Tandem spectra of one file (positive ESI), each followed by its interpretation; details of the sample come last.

{"Id": 1, "PrecursorCharge": "1+", "Precursor": 259.1652, "peakList": {"96.0809": 4, "98.0965": [4, "C6H12N+"], "100.1119": [6, "C6H14N+"], "114.0914": [17, "C6H12NO+"], "114.1276": [5, "C7H16N+"], "120.0237": 19, "123.1167": 4, "124.1202": 7, "136.0057": 6, "156.1380": [6, "C9H18NO+"], "175.1116": 9, "180.1383": [4, "C11H18NO+ (CH5NO3 lost)"], "182.1167": 4, "205.1334": [5, "C12H17N2O+ (3 H2O lost)"], "214.1435": [13, "C11H20NO3+ (CH3NO lost)"], "223.1440": [15, "C12H19N2O2+ (2 H2O lost)"], "224.1288": [7, "C12H18NO3+ (H2O + NH3 lost)"], "225.1592": 7, "240.8774": 5, "241.1548": [80, "C12H21N2O3+ (H2O lost)"], "241.8968": 5, "242.1388": [100, "C12H20NO4+ (NH3 lost)"]}}
ID: C12H23N2O4+; most likely C12H22N2O4 as [M+H]+. No structure assigned. Confidence 0.88. Retention time: 19.8 min.

{"Id": 2, "PrecursorCharge": "1+", "Precursor": 312.2643, "peakList": {"100.1121": [7, "C6H14N+"], "120.0235": 5, "166.1591": [3, "C11H20N+"], "168.1747": [57, "C11H22N+"], "185.2014": [10, "C11H25N2+"], "209.1650": [47, "C12H21N2O+"], "210.1490": [7, "C12H20NO2+"], "212.1643": 1, "226.1912": 1, "227.1755": [26, "C12H23N2O2+ (C5H11N lost)"], "244.2020": [45, "C12H26N3O2+ (C5H8 lost)"], "266.9755": 2, "267.1439": 1, "268.9919": 4, "277.2275": [4, "C17H29N2O+ (H2O + NH3 lost)"], "284.0032": 3, "294.2541": [7, "C17H32N3O+ (H2O lost)"], "294.9712": 18, "295.2380": [39, "C17H31N2O2+ (NH3 lost)"], "312.2646": [100, "precursor"]}}
ID: C17H34N3O2+; most likely C17H33N3O2 as [M+H]+. No structure assigned. Confidence 0.87. Retention time: 24.5 min.

{"Id": 3, "PrecursorCharge": "1+", "Precursor": 114.0909, "peakList": {"58.9770": 13, "62.0805": 17, "72.9369": 26, "79.0542": [64, "C6H7+ (H2O + NH3 lost)"], "96.0808": [100, "C6H10N+ (H2O lost)"], "97.0649": [28, "C6H9O+ (NH3 lost)"]}}
ID: The ion is C6H12NO+. Confidence 1.00. Retention time: 14.4 min.

{"Id": 4, "PrecursorCharge": "1+", "Precursor": 259.2016, "peakList": {"100.1121": [17, "C6H14N+"], "117.1386": 4, "209.1649": [100, "C12H21N2O+ (CH6O2 lost)"], "210.1489": [14, "C12H20NO2+ (CH7NO lost)"], "227.1755": [56, "C12H23N2O2+ (CH4O lost)"], "241.1548": 5, "242.1388": 5, "242.1750": [5, "C13H24NO3+ (NH3 lost)"], "259.2016": [7, "precursor"]}}
ID: C13H27N2O3+; most likely C13H26N2O3 as [M+H]+. No structure assigned. Confidence 0.95. Retention time: 23.8 min.
Ranked candidates for C13H26N2O3 [M+H]+: methyl 6-(6-aminohexylamino)-6-oxohexanoate, COC(=O)CCCCC(=O)NCCCCCCN 0.47 | 7-(6-aminohexylamino)-7-oxoheptanoic acid, NCCCCCCNC(=O)CCCCCC(=O)O 0.09 | none of these 0.44

{"Id": 5, "PrecursorCharge": "1+", "Precursor": 144.1383, "peakList": {"72.0807": [78, "C4H10N+ (C4H8O lost)"], "74.0963": [28, "C4H12N+ (C4H6O lost)"], "84.0807": [7, "C5H10N+ (C3H8O lost)"], "86.0963": [5, "C5H12N+ (C3H6O lost)"], "98.0964": [100, "C6H12N+ (C2H6O lost)"], "99.0803": 3, "99.9695": 2, "100.1120": [95, "C6H14N+ (C2H4O lost)"], "116.1070": [36, "C6H14NO+ (C2H4 lost)"], "120.0236": 47, "126.0916": 2, "126.1277": [79, "C8H16N+ (H2O lost)"], "129.1148": 3, "144.1383": [49, "precursor"]}}
ID: C8H18NO+; most likely C8H17NO as [M+H]+. No structure assigned. Confidence 0.89. Retention time: 16.9 min.
Ranked candidates for C8H17NO [M+H]+: 3-(diethylamino)butan-2-one, CCN(CC)C(C)C(C)=O 0.13 | none of these 0.87

{"Id": 6, "PrecursorCharge": "1+", "Precursor": 225.1589, "peakList": {"81.0698": 3, "96.0807": 2, "98.0964": [72, "C6H12N+"], "100.1120": [4, "C6H14N+"], "105.0335": [5, "C7H5O+"], "115.1229": 2, "117.1387": 4, "120.0236": 8, "143.1180": [12, "C7H15N2O+ (C5H6O lost)"], "147.0441": 5, "178.1227": [5, "C11H16NO+ (CH5NO lost)"], "196.1332": [22, "C11H18NO2+ (CH3N lost)"], "198.1489": [5, "C11H20NO2+ (HCN lost)"], "206.1369": 2, "207.1492": [100, "C12H19N2O+ (H2O lost)"], "208.1333": [36, "C12H18NO2+ (NH3 lost)"], "225.1597": [21, "precursor"]}}
ID: The ion is C12H21N2O2+. Confidence 0.99. Retention time: 14.1 min.

{"Id": 7, "PrecursorCharge": "1+", "Precursor": 184.1801, "peakList": {"96.0807": [26, "C6H10N+ (C4H12N2 lost)"], "98.0963": [29, "C6H12N+ (C4H10N2 lost)"], "105.0334": 3, "106.0368": 3, "120.0236": 16, "126.1277": [16, "C8H16N+ (C2H6N2 lost)"], "139.1229": [100, "C8H15N2+ (C2H7N lost)"], "166.9586": 10, "167.1542": [34, "C10H19N2+ (NH3 lost)"], "184.1808": [18, "precursor"]}}
ID: C10H22N3+; most likely C10H21N3 as [M+H]+. No structure assigned. Confidence 0.72. Retention time: 16.5 min.

{"Id": 8, "PrecursorCharge": "1+", "Precursor": 259.2015, "peakList": {"100.1121": [10, "C6H14N+"], "114.0915": 3, "114.1278": [100, "C7H16N+"], "120.0236": 4, "131.1544": [54, "C7H19N2+"], "136.0055": 2, "209.1332": 2, "210.1489": [15, "C12H20NO2+ (CH7NO lost)"], "214.1442": 2, "223.1806": [70, "C13H23N2O+ (2 H2O lost)"], "241.1548": 17, "241.1912": [50, "C13H25N2O2+ (H2O lost)"], "242.1389": 19, "259.2017": [43, "precursor"]}}
ID: C13H27N2O3+; most likely C13H26N2O3 as [M+H]+. No structure assigned. Confidence 0.81. Retention time: 19.0 min.

{"Id": 9, "PrecursorCharge": "1+", "Precursor": 245.1850, "peakList": {"100.1121": [16, "C6H14N+"], "117.1387": [8, "C6H17N2+"], "209.1650": [100, "C12H21N2O+ (2 H2O lost)"], "210.1490": [7, "C12H20NO2+ (H2O + NH3 lost)"], "227.1756": [59, "C12H23N2O2+ (H2O lost)"], "228.1231": 3, "228.1596": 3}}
ID: C12H25N2O3+; most likely C12H24N2O3 as [M+H]+. No structure assigned. Confidence 0.97. Retention time: 6.7 min.
Ranked candidates for C12H24N2O3 [M+H]+: 6-(6-aminohexylamino)-6-oxohexanoic acid, NCCCCCCNC(=O)CCCCC(=O)O (in silico) 0.14 | none of these 0.86

{"Id": 10, "PrecursorCharge": "1+", "Precursor": 154.0975, "peakList": {"84.0807": [22, "C5H10N+ (C2H2N2O lost)"], "111.0917": [26, "C6H11N2+ (HNCO lost)"], "120.0237": 6, "126.1027": [10, "C6H12N3+ (CO lost)"], "127.0867": [12, "C6H11N2O+ (HCN lost)"], "136.0056": 2, "137.0710": [100, "C7H9N2O+ (NH3 lost)"]}}
ID: The ion is C7H12N3O+. Confidence 1.00. Retention time: 19.8 min.

{"Id": 11, "PrecursorCharge": "1+", "Precursor": 241.1534, "peakList": {"96.0808": 3, "100.1121": [4, "C6H14N+"], "113.1074": 3, "114.0913": [11, "C6H12NO+"], "120.0236": 5, "127.1230": 3, "128.0706": 3, "143.1180": [10, "C7H15N2O+ (C5H6O2 lost)"], "171.1492": [5, "C9H19N2O+ (C3H2O2 lost)"], "182.1176": 3, "197.1648": 4, "205.1336": [8, "C12H17N2O+ (2 H2O lost)"], "213.1597": 3, "223.1441": [100, "C12H19N2O2+ (H2O lost)"], "224.1282": [27, "C12H18NO3+ (NH3 lost)"], "241.1548": [7, "precursor"]}}
ID: C12H21N2O3+; most likely C12H20N2O3 as [M+H]+. No structure assigned. Confidence 0.85. Retention time: 13.9 min.

{"Id": 12, "PrecursorCharge": "1+", "Precursor": 158.1176, "peakList": {"106.9919": 9, "113.0597": [12, "C6H9O2+ (C2H7N lost)"], "114.0913": [36, "C6H12NO+ (C2H4O lost)"], "116.9763": 8, "120.0236": 4, "136.0055": 4, "140.1070": [100, "C8H14NO+ (H2O lost)"]}}
ID: C8H16NO2+; most likely C8H15NO2 as [M+H]+. No structure assigned. Confidence 0.89. Retention time: 22.8 min.

{"Id": 13, "PrecursorCharge": "1+", "Precursor": 139.1230, "peakList": {"73.0272": 5, "96.0808": [13, "C6H10N+ (C2H5N lost)"], "98.0965": [43, "C6H12N+ (C2H3N lost)"], "111.0917": [45, "C6H11N2+ (C2H4 lost)"], "120.0235": 29, "121.0285": 7, "121.0397": 29, "123.1595": 5, "139.1231": [100, "precursor"]}}
ID: The ion is C8H15N2+. Confidence 0.99. Retention time: 18.8 min.

{"Id": 14, "PrecursorCharge": "1+", "Precursor": 241.1536, "peakList": {"96.0808": 2, "100.1121": [4, "C6H14N+"], "113.1074": 3, "114.0914": [11, "C6H12NO+"], "120.0237": 4, "127.1231": 3, "128.0707": 3, "143.1181": [9, "C7H15N2O+ (C5H6O2 lost)"], "171.1493": [5, "C9H19N2O+ (C3H2O2 lost)"], "182.1178": 3, "197.1649": [4, "C11H21N2O+ (CO2 lost)"], "205.1337": [8, "C12H17N2O+ (2 H2O lost)"], "213.1599": 2, "223.1442": [100, "C12H19N2O2+ (H2O lost)"], "224.1283": [29, "C12H18NO3+ (NH3 lost)"], "241.1548": [8, "precursor"]}}
ID: C12H21N2O3+; most likely C12H20N2O3 as [M+H]+. No structure assigned. Confidence 0.85. Retention time: 14.4 min.

{"Id": 15, "PrecursorCharge": "1+", "Precursor": 225.1598, "peakList": {"98.0965": [17, "C6H12N+"], "105.0335": 2, "115.1230": 3, "120.0236": 6, "147.0441": 2, "178.1227": [8, "C11H16NO+ (CH5NO lost)"], "196.1333": [14, "C11H18NO2+ (CH3N lost)"], "196.9618": 5, "207.1492": [100, "C12H19N2O+ (H2O lost)"], "208.1333": [11, "C12H18NO2+ (NH3 lost)"], "225.1598": [7, "precursor"]}}
ID: C12H21N2O2+; most likely C12H20N2O2 as [M+H]+. No structure assigned. Confidence 0.90. Retention time: 17.1 min.

{"Id": 16, "PrecursorCharge": "1+", "Precursor": 99.0549, "peakList": {"65.9164": 4, "67.9159": 4, "71.0492": 18, "71.0602": [9, "C3H7N2+ (CO lost)"], "72.0444": [84, "C3H6NO+ (HCN lost)"], "79.9666": 4, "81.0447": [100, "C4H5N2+ (H2O lost)"], "81.0699": 43, "82.0286": [9, "C4H4NO+ (NH3 lost)"], "94.9973": 4, "97.1246": 5}}
ID: C4H7N2O+; most likely C4H6N2O as [M+H]+. No structure assigned. Confidence 0.99. Retention time: 3.2 min.
Ranked candidates for C4H6N2O [M+H]+: 1H-imidazol-5-ylmethanol, OCc1cnc[nH]1 0.20 | 4,5-dihydropyrimidin-5-ol, OC1C=NC=NC1 0.09 | N-(cyanomethyl)acetamide, CC(=O)NCC#N 0.03 | none of these 0.68

{"Id": 17, "PrecursorCharge": "1+", "Precursor": 245.1849, "peakList": {"100.1121": [18, "C6H14N+"], "117.1386": [7, "C6H17N2+"], "209.1649": [100, "C12H21N2O+ (2 H2O lost)"], "210.1489": [7, "C12H20NO2+ (H2O + NH3 lost)"], "227.1754": [55, "C12H23N2O2+ (H2O lost)"], "228.1594": 2, "245.1860": [5, "precursor"]}}
ID: C12H25N2O3+; most likely C12H24N2O3 as [M+H]+. No structure assigned. Confidence 0.97. Retention time: 7.2 min.
Ranked candidates for C12H24N2O3 [M+H]+: 6-(6-aminohexylamino)-6-oxohexanoic acid, NCCCCCCNC(=O)CCCCC(=O)O (in silico) 0.14 | none of these 0.86

{"Id": 18, "PrecursorCharge": "1+", "Precursor": 201.1022, "peakList": {"94.0651": 1, "108.0444": [39, "C6H6NO+ (*Oc1ccc(N)cc1)"], "120.0236": 20, "138.0342": 6, "184.0758": [4, "C12H10NO+ (NH3 lost)"], "201.1022": [100, "precursor"]}}
ID: Best structure, with high confidence: 4,4`-Oxydianiline, Nc1ccc(Oc2ccc(N)cc2)cc1 (C12H12N2O, [M+H]+). Confidence 0.93. Retention time: 8.9 min.
Ranked candidates for C12H12N2O [M+H]+: 4,4`-Oxydianiline, Nc1ccc(Oc2ccc(N)cc2)cc1 0.93 | none of these 0.07

{"Id": 19, "PrecursorCharge": "1+", "Precursor": 154.0975, "peakList": {"84.0808": [21, "C5H10N+ (C2H2N2O lost)"], "111.0917": [25, "C6H11N2+ (HNCO lost)"], "120.0236": 9, "126.1027": [12, "C6H12N3+ (CO lost)"], "127.0866": [9, "C6H11N2O+ (HCN lost)"], "137.0710": [100, "C7H9N2O+ (NH3 lost)"]}}
ID: The ion is C7H12N3O+. Confidence 1.00. Retention time: 19.2 min.

{"Id": 20, "PrecursorCharge": "1+", "Precursor": 117.1386, "peakList": {"51.0128": 4, "61.0221": 4, "71.9042": 5, "83.1060": 4, "89.9520": 4, "91.9956": 4, "95.9129": 5, "100.1121": [100, "C6H14N+ (NH3 lost)"]}}
ID: The ion is C6H17N2+. Possibly formed in the source. Confidence 1.00. Retention time: 17.7 min.

{"Id": 21, "PrecursorCharge": "1+", "Precursor": 209.1647, "peakList": {"82.0651": 3, "83.0855": [4, "C6H11+"], "84.0807": 2, "96.0808": [5, "C6H10N+"], "98.0964": 2, "100.1121": [76, "C6H14N+"], "110.0601": [8, "C6H8NO+ (C6H13N lost)"], "120.0236": 5, "122.0602": 2, "127.0867": [48, "C6H11N2O+ (C6H10 lost)"], "139.0867": [79, "C7H11N2O+ (C5H10 lost)"], "167.9111": 4, "185.9217": 2, "190.9333": 15, "192.1384": [8, "C12H18NO+ (NH3 lost)"], "209.1650": [100, "precursor"]}}
ID: C12H21N2O+; most likely C12H20N2O as [M+H]+. No structure assigned. Confidence 0.92. Retention time: 12.7 min.

{"Id": 22, "PrecursorCharge": "1+", "Precursor": 209.1641, "peakList": {"82.0651": 1, "83.0855": [2, "C6H11+"], "84.0807": 1, "96.0808": [2, "C6H10N+"], "98.0965": 1, "100.1121": [34, "C6H14N+"], "110.0601": [5, "C6H8NO+ (C6H13N lost)"], "120.0237": 2, "122.0602": 1, "127.0867": [24, "C6H11N2O+ (C6H10 lost)"], "139.0867": [36, "C7H11N2O+ (C5H10 lost)"], "190.9332": 2, "192.1384": [3, "C12H18NO+ (NH3 lost)"], "209.1649": [100, "precursor"]}}
ID: C12H21N2O+; most likely C12H20N2O as [M+H]+. No structure assigned. Confidence 0.92. Retention time: 13.3 min.

{"Id": 23, "PrecursorCharge": "1+", "Precursor": 259.1639, "peakList": {"96.0808": [6, "C6H10N+"], "98.0964": [13, "C6H12N+"], "100.1120": [15, "C6H14N+"], "113.1072": [6, "C6H13N2+"], "114.0913": [18, "C6H12NO+"], "120.0236": 46, "131.1179": [7, "C6H15N2O+"], "143.1178": [6, "C7H15N2O+"], "156.1384": [10, "C9H18NO+"], "171.1493": [5, "C9H19N2O+ (C3H4O3 lost)"], "175.1118": 5, "180.1383": [10, "C11H18NO+ (CH5NO3 lost)"], "187.1441": [6, "C9H19N2O2+ (C3H4O2 lost)"], "205.1337": [8, "C12H17N2O+ (3 H2O lost)"], "209.1648": 10, "214.1437": [40, "C11H20NO3+ (CH3NO lost)"], "223.1440": [28, "C12H19N2O2+ (2 H2O lost)"], "224.1282": [7, "C12H18NO3+ (H2O + NH3 lost)"], "225.1598": 17, "237.8923": 4, "241.1547": [100, "C12H21N2O3+ (H2O lost)"], "242.1387": [38, "C12H20NO4+ (NH3 lost)"]}}
ID: C12H23N2O4+; most likely C12H22N2O4 as [M+H]+. No structure assigned. Confidence 0.91. Retention time: 14.1 min.

{"Id": 24, "PrecursorCharge": "1+", "Precursor": 99.0553, "peakList": {"52.9247": 4, "56.0496": [5, "C3H6N+ (HNCO lost)"], "58.9494": 4, "59.0165": 4, "62.0603": 4, "63.9664": 4, "71.0491": 17, "72.0443": [72, "C3H6NO+ (HCN lost)"], "81.0446": [100, "C4H5N2+ (H2O lost)"], "81.0698": 40, "81.9466": 4, "82.0284": [5, "C4H4NO+ (NH3 lost)"], "89.0142": 5}}
ID: C4H7N2O+; most likely C4H6N2O as [M+H]+. No structure assigned. Confidence 0.99. Retention time: 2.6 min.
Ranked candidates for C4H6N2O [M+H]+: 1H-imidazol-5-ylmethanol, OCc1cnc[nH]1 0.20 | 4,5-dihydropyrimidin-5-ol, OC1C=NC=NC1 0.09 | N-(cyanomethyl)acetamide, CC(=O)NCC#N 0.03 | none of these 0.68

{"Id": 25, "PrecursorCharge": "1+", "Precursor": 114.0910, "peakList": {"65.0023": 13, "69.0700": [19, "C5H9+ (CH3NO lost)"], "72.0808": [15, "C4H10N+ (C2H2O lost)"], "72.9372": 37, "74.0474": 23, "79.0542": [68, "C6H7+ (H2O + NH3 lost)"], "87.0554": 27, "96.0807": [100, "C6H10N+ (H2O lost)"], "97.0647": [23, "C6H9O+ (NH3 lost)"], "101.0259": 14, "105.9348": 26, "109.8980": 17}}
ID: The ion is C6H12NO+. Confidence 1.00. Retention time: 13.3 min.
Ranked candidates: Aminocaproic acid, NCCCCCC(=O)O as [M+H-H2O]+ 0.30 | Caprolactam, OC1=NCCCCC1 as [M+H]+ 0.05 | none of these 0.65

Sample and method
Source given for the study: environmental samples
Mass spectrometer: LTQ Orbitrap Velos Pro
Preparation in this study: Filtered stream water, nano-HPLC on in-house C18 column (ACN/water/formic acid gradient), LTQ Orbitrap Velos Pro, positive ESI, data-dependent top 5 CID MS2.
Microcosm type: biotic
Health: hydraulic fracturing impacted
Time: day 0
Treatment: DBNPA biocide
Material: stream water
Setting: Alex Branch stream
Study: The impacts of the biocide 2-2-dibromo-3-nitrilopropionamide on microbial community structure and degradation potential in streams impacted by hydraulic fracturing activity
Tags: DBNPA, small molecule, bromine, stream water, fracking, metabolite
